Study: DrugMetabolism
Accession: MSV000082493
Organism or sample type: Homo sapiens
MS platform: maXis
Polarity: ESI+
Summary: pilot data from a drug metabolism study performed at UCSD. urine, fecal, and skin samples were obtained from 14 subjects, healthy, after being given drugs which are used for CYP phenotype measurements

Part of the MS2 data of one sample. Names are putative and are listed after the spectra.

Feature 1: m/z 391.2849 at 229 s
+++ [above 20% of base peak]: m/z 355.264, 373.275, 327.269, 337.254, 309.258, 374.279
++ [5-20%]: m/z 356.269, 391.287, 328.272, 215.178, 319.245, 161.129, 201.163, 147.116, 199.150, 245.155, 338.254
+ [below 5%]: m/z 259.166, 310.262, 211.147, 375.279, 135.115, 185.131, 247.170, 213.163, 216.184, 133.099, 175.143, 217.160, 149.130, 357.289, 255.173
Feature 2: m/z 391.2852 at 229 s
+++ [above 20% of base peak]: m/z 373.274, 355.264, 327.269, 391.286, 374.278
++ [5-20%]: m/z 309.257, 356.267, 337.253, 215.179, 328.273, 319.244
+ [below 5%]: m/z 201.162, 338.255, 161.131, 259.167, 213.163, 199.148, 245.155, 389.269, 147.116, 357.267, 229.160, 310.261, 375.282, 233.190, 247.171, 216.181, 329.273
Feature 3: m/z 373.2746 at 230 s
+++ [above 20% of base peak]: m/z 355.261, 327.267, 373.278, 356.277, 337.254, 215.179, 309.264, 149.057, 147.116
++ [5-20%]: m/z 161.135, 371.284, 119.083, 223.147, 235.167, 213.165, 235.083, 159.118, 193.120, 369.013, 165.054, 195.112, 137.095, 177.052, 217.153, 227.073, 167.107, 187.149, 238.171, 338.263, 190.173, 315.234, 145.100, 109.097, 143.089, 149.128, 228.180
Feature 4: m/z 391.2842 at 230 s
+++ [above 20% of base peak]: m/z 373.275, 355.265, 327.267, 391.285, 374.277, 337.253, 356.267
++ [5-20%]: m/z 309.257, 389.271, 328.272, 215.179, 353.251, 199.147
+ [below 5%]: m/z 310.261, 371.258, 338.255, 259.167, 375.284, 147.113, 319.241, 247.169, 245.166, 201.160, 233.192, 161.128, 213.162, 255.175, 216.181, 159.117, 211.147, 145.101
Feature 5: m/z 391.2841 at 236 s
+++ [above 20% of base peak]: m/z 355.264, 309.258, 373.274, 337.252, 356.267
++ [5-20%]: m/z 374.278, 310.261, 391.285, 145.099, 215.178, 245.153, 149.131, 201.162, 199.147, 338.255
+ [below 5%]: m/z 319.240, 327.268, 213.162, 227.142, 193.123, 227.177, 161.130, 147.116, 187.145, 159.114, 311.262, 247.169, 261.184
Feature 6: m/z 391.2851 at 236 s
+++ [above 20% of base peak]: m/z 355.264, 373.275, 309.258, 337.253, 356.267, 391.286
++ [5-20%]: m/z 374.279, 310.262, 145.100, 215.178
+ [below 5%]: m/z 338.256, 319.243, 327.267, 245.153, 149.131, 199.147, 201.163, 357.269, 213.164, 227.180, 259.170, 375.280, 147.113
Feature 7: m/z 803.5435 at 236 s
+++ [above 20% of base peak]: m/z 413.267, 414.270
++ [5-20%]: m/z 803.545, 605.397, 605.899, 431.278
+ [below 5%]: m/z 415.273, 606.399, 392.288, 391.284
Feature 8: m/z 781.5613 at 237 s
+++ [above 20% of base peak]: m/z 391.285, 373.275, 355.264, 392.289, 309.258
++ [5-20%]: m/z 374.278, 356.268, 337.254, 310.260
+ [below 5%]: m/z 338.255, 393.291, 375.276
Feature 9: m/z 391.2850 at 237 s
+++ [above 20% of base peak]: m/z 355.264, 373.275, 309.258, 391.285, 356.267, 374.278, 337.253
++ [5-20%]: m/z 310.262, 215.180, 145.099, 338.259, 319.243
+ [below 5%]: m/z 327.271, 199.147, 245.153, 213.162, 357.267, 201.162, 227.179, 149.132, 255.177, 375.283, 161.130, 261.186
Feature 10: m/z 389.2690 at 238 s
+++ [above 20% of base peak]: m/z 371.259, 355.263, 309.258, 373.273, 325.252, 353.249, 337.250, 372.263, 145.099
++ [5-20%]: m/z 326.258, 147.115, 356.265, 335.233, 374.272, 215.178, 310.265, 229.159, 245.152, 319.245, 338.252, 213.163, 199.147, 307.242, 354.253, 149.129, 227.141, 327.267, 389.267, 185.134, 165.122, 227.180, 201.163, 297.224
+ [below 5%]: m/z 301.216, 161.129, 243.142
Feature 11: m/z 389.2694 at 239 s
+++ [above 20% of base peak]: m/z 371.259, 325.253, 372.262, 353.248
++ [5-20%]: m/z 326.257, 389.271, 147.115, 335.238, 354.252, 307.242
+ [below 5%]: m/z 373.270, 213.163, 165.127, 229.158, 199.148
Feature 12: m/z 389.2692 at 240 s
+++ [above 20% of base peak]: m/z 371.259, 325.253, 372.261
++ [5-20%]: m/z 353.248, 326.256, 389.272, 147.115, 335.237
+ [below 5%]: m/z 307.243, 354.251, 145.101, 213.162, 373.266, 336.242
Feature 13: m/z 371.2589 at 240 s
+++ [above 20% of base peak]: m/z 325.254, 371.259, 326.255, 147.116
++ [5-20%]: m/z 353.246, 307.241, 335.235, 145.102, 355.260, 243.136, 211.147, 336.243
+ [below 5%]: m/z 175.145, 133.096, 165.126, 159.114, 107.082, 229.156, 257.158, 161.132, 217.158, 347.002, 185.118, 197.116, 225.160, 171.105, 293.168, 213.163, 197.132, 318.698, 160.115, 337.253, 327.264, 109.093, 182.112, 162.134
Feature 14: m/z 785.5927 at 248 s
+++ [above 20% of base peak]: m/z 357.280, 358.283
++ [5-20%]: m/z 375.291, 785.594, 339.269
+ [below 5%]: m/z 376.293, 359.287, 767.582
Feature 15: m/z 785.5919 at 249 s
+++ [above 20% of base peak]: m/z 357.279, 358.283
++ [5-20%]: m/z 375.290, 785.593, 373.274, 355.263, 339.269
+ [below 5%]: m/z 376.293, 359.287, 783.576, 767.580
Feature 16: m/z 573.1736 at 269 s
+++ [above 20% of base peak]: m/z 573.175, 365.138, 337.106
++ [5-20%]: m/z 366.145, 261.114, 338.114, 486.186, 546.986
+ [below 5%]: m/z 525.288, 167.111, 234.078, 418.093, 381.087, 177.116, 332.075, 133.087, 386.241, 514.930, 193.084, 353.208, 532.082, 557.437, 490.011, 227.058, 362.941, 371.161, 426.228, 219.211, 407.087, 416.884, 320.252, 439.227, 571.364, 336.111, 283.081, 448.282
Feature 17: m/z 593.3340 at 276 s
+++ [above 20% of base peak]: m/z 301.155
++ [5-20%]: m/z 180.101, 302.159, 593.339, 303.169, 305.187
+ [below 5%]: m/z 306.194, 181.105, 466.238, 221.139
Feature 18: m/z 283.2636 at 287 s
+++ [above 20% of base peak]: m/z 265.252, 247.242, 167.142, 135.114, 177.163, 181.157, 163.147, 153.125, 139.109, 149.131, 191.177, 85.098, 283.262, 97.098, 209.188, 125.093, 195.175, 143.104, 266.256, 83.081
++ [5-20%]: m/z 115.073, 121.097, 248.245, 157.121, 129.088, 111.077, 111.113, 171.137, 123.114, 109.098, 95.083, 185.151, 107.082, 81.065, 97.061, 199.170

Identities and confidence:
1 (391.2849): C24H38O4, [M+H]+: 12-Ketolithocholic acid or an isomer (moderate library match). CC(CCC(=O)O)C1CCC2C3CCC4CC(O)CCC4(C)C3CC(=O)C12C. (Lipids and lipid-like molecules > Steroids and steroid derivatives)
2 (391.2852): Formula C24H38O4, ion [M+H]+. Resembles 12-Ketolithocholic acid (CC(CCC(=O)O)C1CCC2C3CCC4CC(O)CCC4(C)C3CC(=O)C12C) but not peak for peak; possibly an isomer. Could also be 3a,7k-chenodeoxy-cholic-acid (CC(CCC(=O)O)C1CCC2C3C(=O)CC4CC(O)CCC4(C)C3CCC12C). Class: Lipids and lipid-like molecules > Steroids and steroid derivatives.
3 (373.2746): Composition C24H37O3+; not identified further.
4 (391.2842): Formula C24H38O4, ion [M+H]+. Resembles 12-Ketolithocholic acid (CC(CCC(=O)O)C1CCC2C3CCC4CC(O)CCC4(C)C3CC(=O)C12C) but not peak for peak; possibly an isomer. Ambiguous: 3a,7k-chenodeoxy-cholic-acid (CC(CCC(=O)O)C1CCC2C3C(=O)CC4CC(O)CCC4(C)C3CCC12C) fits too. (Steroids and steroid derivatives)
5 (391.2841): 12-Ketolithocholic acid, C24H38O4, [M+H]+, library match (level 2). SMILES CC(CCC(=O)O)C1CCC2C3CCC4CC(O)CCC4(C)C3CC(=O)C12C. (Steroids and steroid derivatives)
6 (391.2851): Neutral formula C24H38O4 ([M+H]+); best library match 12-Ketolithocholic acid, SMILES CC(CCC(=O)O)C1CCC2C3CCC4CC(O)CCC4(C)C3CC(=O)C12C. Class: Steroids and steroid derivatives.
7 (803.5435): Composition C48H76NaO8+; not identified further. Class: Steroids and steroid derivatives.
8 (781.5613): Composition C48H77O8+; not identified further. Class: Steroids and steroid derivatives.
9 (391.2850): Level 2: 12-Ketolithocholic acid | C24H38O4 | [M+H]+ | C12(C)CCC(O)CC1CCC1C2CC(=O)C2(C)C(C(C)CCC(=O)O)CCC12. Belongs to Lipids and lipid-like molecules / Steroids and steroid derivatives.
10 (389.2690): Composition C24H37O4+; not identified further. Class: Steroids and steroid derivatives.
11 (389.2694): Composition C24H37O4+; not identified further. Class: Steroids and steroid derivatives.
12 (389.2692): Composition C24H37O4+; not identified further. Class: Steroids and steroid derivatives.
13 (371.2589): Composition C24H35O3+; not identified further.
14 (785.5927): Composition C48H81O8+; not identified further. Class: Steroids and steroid derivatives.
15 (785.5919): Composition C48H81O8+; not identified further. Class: Steroids and steroid derivatives.
16 (573.1736): Likely formula C30H30O10 ([M+Na]+, ion C30H30NaO10+). Class: Benzene and substituted derivatives. This ion alone may not settle the call.
17 (593.3340): Composition C33H45N4O6+; not identified further. Class: Tetrapyrroles and derivatives.
18 (283.2636): Composition C18H35O2+; not identified further.
